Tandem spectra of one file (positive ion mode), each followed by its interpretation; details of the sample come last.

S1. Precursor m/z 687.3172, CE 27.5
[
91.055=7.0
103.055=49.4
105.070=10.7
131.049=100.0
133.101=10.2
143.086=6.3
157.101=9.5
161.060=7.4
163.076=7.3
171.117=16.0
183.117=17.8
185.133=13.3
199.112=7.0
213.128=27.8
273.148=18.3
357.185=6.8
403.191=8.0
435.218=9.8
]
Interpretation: Fragments: 213.128 C15H17O+, 183.117 C14H15+, 131.049 C9H7O+, 103.055 C8H7+. Composition C40H47O10+; not identified further. Class: Prenol lipids.

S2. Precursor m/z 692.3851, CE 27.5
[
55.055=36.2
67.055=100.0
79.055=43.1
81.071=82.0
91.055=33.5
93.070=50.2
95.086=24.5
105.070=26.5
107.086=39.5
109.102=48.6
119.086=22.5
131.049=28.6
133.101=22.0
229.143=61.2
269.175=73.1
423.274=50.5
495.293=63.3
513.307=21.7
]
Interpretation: Assigned ions: 269.175 C15H25O4+, 229.143 C12H21O4+, 109.102 C8H13+, 93.070 C7H9+, 81.071 C6H9+, 67.055 C5H7+. Ion C33H58NO14+, likely [M+NH4]+ of C33H54O14; structure open.

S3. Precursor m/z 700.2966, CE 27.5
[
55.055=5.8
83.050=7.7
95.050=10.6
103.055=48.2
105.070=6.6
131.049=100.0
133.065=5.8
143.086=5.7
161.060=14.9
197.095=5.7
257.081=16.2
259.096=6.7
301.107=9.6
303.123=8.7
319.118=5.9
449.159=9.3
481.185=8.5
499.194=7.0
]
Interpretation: Assigned ions: 131.049 C9H7O+, 103.055 C8H7+. Ion C36H46NO13+, likely [M+NH4]+ of C36H42O13; structure open.

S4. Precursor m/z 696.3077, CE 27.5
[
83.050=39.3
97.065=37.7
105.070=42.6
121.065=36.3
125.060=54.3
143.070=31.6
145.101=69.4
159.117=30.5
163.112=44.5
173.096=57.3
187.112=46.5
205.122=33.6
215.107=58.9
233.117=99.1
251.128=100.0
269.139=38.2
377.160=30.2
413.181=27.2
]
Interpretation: Main product ions: 251.128 C14H19O4+, 233.117 C14H17O3+, 215.107 C14H15O2+, 173.096 C12H13O+, 145.101 C11H13+, 125.060 C7H9O2+. Ion C30H50NO17+, likely [M+NH4]+ of C30H46O17; structure open.

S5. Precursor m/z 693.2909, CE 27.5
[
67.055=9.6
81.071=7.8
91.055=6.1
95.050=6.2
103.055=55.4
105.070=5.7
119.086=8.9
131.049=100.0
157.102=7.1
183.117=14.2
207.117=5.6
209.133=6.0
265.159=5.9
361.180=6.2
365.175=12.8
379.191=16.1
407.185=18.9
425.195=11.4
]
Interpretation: Fragment formulas: 407.185 C25H27O5+, 131.049 C9H7O+, 103.055 C8H7+. Composition C38H45O12+; not identified further.

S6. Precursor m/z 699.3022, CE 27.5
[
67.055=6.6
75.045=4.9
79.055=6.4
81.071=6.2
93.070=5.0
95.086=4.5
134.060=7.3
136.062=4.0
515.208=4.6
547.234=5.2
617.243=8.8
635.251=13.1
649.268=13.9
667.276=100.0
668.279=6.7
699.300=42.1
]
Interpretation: Assigned ions: 667.276 C37H39N4O8+, 649.268 C37H37N4O7+, 635.251 C36H35N4O7+, 134.060 C8H8NO+, 79.055 C6H7+, 67.055 C5H7+. Ion C38H43N4O9+, likely [M+H]+ of C38H42N4O9; structure open. Class: Tetrapyrroles and derivatives.
Candidates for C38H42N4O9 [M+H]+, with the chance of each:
  COC(=O)CCC1=C(CC(=O)OC)c2cc3[nH]c(cc4nc(cc5[nH]c(cc1n2)c(CCC(=O)OC)c5CC(=O)OC)C(C)(C)C4=O)c(C)c3C 8%
  COC(=O)CCC1=C(CC(=O)OC)c2cc3[nH]c(cc4nc(cc5[nH]c(cc1n2)c(CCC(=O)OC)c5CC(=O)OC)C(=O)C4(C)C)c(C)c3C 6%
  not listed 86%

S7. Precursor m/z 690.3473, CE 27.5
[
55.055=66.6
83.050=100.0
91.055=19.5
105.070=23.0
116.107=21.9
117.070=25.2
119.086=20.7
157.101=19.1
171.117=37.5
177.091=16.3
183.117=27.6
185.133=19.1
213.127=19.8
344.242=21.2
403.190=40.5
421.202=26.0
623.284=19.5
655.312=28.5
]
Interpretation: Fragments: 171.117 C13H15+, 83.050 C5H7O+, 55.055 C4H7+. Composition C36H52NO12+; not identified further.

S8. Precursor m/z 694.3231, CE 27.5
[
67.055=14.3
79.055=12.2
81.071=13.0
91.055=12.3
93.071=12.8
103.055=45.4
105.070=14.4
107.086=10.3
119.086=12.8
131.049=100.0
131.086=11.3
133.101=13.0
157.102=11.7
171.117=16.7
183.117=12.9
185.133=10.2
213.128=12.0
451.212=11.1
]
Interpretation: Peaks explained: 171.117 C13H15+, 131.049 C9H7O+, 105.070 C8H9+, 103.055 C8H7+, 81.071 C6H9+, 67.055 C5H7+. Ion C38H48NO11+, likely [M+NH4]+ of C38H44O11; structure open. Class: Prenol lipids.

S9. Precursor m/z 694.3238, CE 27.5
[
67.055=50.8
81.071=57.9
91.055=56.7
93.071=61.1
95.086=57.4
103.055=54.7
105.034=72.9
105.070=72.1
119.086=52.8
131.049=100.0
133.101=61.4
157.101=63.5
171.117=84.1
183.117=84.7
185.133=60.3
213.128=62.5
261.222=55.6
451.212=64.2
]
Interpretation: Fragment formulas: 451.212 C27H31O6+, 183.117 C14H15+, 171.117 C13H15+, 131.049 C9H7O+, 105.070 C8H9+, 105.034 C7H5O+. Ion C38H48NO11+, likely [M+NH4]+ of C38H44O11; structure open. Class: Prenol lipids.

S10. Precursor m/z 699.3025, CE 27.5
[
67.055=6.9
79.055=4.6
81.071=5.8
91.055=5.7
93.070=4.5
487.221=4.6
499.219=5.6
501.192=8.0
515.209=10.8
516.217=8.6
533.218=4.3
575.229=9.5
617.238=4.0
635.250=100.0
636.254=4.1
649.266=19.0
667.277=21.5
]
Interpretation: Ion C38H43N4O9+, likely [M+H]+ of C38H42N4O9; structure open. Class: Tetrapyrroles and derivatives.
Candidates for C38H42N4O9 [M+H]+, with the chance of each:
  COC(=O)CCC1=C(CC(=O)OC)c2cc3[nH]c(cc4nc(cc5[nH]c(cc1n2)c(CCC(=O)OC)c5CC(=O)OC)C(C)(C)C4=O)c(C)c3C 9%
  COC(=O)CCC1=C(CC(=O)OC)c2cc3[nH]c(cc4nc(cc5[nH]c(cc1n2)c(CCC(=O)OC)c5CC(=O)OC)C(=O)C4(C)C)c(C)c3C 5%
  CCc1c(C)c2cc3[nH]c(cc4nc(c(C(=O)C(=O)OC)c5nc(cc1[nH]2)C(C)=C5C(=O)OC)C(CCC(=O)OC)C4C)c(C)c3CC(=O)OC (in silico) 5%
  CCc1c(C)c2cc3[nH]c(cc4nc(c(C(C(=O)OC)C(=O)OC)c5nc(cc1[nH]2)C(C)=C5C(=O)OC)C(CCC(=O)OC)C4C)c(C)c3C=O (in silico) 4%
  not listed 77%

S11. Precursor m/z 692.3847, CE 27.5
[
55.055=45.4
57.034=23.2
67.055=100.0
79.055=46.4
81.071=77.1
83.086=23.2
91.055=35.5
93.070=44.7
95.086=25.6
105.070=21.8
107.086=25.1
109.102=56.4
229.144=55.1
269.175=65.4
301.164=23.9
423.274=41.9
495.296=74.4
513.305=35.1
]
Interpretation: Main product ions: 495.296 C27H43O8+, 269.175 C15H25O4+, 81.071 C6H9+, 67.055 C5H7+. Ion C33H58NO14+, likely [M+NH4]+ of C33H54O14; structure open.

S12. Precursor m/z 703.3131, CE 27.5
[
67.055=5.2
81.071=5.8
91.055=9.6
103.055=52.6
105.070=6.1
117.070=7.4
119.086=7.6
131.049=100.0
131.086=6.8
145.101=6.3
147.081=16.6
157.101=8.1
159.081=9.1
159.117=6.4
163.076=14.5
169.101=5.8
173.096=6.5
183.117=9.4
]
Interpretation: Fragment formulas: 147.081 C10H11O+, 131.049 C9H7O+, 103.055 C8H7+. Ion C40H47O11+, likely [M+H]+ of C40H46O11; structure open.

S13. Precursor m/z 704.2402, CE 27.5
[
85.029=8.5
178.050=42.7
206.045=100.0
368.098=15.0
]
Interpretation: Not annotated.

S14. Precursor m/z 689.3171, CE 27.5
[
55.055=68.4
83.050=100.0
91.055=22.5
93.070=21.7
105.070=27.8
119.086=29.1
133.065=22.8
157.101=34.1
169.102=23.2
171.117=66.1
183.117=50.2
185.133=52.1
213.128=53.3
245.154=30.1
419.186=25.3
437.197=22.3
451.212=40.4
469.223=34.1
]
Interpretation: Fragment formulas: 213.128 C15H17O+, 171.117 C13H15+, 83.050 C5H7O+, 55.055 C4H7+. Ion C36H49O13+, likely [M+H]+ of C36H48O13; structure open.

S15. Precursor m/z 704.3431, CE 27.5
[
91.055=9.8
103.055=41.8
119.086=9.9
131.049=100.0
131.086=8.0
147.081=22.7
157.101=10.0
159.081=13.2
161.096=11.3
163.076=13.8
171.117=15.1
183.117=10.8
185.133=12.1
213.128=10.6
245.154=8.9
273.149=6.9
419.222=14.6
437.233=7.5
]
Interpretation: Assigned ions: 171.117 C13H15+, 147.081 C10H11O+, 131.049 C9H7O+, 103.055 C8H7+. Ion C40H50NO10+, likely [M+NH4]+ of C40H46O10; structure open. Class: Prenol lipids.

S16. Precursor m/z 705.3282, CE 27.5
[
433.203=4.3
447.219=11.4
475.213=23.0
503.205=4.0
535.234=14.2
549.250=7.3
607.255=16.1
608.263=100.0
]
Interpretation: No annotation.

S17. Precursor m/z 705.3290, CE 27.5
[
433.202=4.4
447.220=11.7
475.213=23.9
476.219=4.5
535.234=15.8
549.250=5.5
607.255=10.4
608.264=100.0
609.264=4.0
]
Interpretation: Not annotated.

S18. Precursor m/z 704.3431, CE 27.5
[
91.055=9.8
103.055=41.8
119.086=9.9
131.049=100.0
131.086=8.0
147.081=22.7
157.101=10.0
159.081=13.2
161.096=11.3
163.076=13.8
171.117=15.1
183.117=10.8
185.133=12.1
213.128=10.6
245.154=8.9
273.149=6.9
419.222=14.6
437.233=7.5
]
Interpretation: Fragments: 171.117 C13H15+, 147.081 C10H11O+, 131.049 C9H7O+, 103.055 C8H7+. Ion C40H50NO10+, likely [M+NH4]+ of C40H46O10; structure open. Class: Prenol lipids.

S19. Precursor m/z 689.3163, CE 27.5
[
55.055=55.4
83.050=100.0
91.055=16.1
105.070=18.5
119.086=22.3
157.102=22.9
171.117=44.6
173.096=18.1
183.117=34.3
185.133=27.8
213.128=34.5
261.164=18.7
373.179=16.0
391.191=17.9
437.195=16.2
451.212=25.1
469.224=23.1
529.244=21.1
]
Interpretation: Ion C36H49O13+, likely [M+H]+ of C36H48O13; structure open.

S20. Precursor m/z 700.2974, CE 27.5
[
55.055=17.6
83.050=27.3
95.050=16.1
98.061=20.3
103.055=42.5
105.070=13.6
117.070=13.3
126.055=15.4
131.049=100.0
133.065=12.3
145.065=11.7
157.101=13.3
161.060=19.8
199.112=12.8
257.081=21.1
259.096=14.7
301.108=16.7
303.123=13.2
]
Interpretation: Fragment formulas: 257.081 C15H13O4+, 131.049 C9H7O+, 103.055 C8H7+, 83.050 C5H7O+. Composition C36H46NO13+; not identified further.

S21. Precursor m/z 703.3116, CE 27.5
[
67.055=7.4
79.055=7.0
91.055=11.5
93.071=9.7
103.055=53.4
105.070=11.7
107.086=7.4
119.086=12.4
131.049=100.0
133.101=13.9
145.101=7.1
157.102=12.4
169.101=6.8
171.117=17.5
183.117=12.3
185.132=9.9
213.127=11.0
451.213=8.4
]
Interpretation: Fragment formulas: 171.117 C13H15+, 157.102 C12H13+, 133.101 C10H13+, 131.049 C9H7O+, 119.086 C9H11+, 103.055 C8H7+. Ion C40H47O11+, likely [M+H]+ of C40H46O11; structure open.

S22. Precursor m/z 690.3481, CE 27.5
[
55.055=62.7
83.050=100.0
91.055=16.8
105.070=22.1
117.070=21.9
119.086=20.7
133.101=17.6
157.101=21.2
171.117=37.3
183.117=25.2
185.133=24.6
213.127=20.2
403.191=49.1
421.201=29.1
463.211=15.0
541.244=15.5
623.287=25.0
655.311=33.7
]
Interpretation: Peaks explained: 83.050 C5H7O+, 55.055 C4H7+. Ion C36H52NO12+, likely [M+NH4]+ of C36H48O12; structure open.

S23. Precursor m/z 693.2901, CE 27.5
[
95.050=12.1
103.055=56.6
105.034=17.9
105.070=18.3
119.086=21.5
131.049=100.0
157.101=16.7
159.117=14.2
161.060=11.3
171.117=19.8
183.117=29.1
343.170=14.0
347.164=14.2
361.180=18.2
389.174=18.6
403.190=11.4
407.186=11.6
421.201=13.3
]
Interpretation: Ion C38H45O12+, likely [M+H]+ of C38H44O12; structure open. Class: Prenol lipids.

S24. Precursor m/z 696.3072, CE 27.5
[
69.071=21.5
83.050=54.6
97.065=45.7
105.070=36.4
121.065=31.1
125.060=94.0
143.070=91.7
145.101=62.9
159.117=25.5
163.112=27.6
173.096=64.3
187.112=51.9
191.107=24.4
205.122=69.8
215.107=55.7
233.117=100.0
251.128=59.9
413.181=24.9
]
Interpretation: Main product ions: 233.117 C14H17O3+, 125.060 C7H9O2+. Ion C30H50NO17+, likely [M+NH4]+ of C30H46O17; structure open.

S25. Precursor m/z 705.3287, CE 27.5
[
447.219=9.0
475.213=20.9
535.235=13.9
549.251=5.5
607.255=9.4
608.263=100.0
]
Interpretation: Unknown.

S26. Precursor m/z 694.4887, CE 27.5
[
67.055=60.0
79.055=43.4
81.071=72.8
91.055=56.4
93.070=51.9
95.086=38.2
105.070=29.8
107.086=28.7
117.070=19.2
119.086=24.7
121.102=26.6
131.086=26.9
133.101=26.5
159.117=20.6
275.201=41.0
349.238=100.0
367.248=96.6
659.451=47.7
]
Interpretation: Fragment formulas: 367.248 C21H35O5+, 349.238 C21H33O4+, 93.070 C7H9+, 91.055 C7H7+, 81.071 C6H9+, 67.055 C5H7+. Formula only (level 4): C39H64O9, [M+NH4]+.

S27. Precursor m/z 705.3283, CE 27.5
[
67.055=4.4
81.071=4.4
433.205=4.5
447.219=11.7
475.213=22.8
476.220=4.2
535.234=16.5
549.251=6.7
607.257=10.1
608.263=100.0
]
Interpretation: No confident match or formula.

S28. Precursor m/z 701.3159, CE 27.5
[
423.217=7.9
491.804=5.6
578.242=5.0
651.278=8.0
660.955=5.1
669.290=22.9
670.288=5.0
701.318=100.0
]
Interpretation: Not annotated.

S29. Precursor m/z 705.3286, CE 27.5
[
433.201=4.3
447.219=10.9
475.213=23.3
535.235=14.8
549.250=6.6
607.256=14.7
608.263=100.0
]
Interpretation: Not annotated.

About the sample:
Source given for the study: Melia azedarach
Acquired on: Q Exactive
Data set: Reference metabolome of Melia azedarach, several tissues, redundant spectra removed
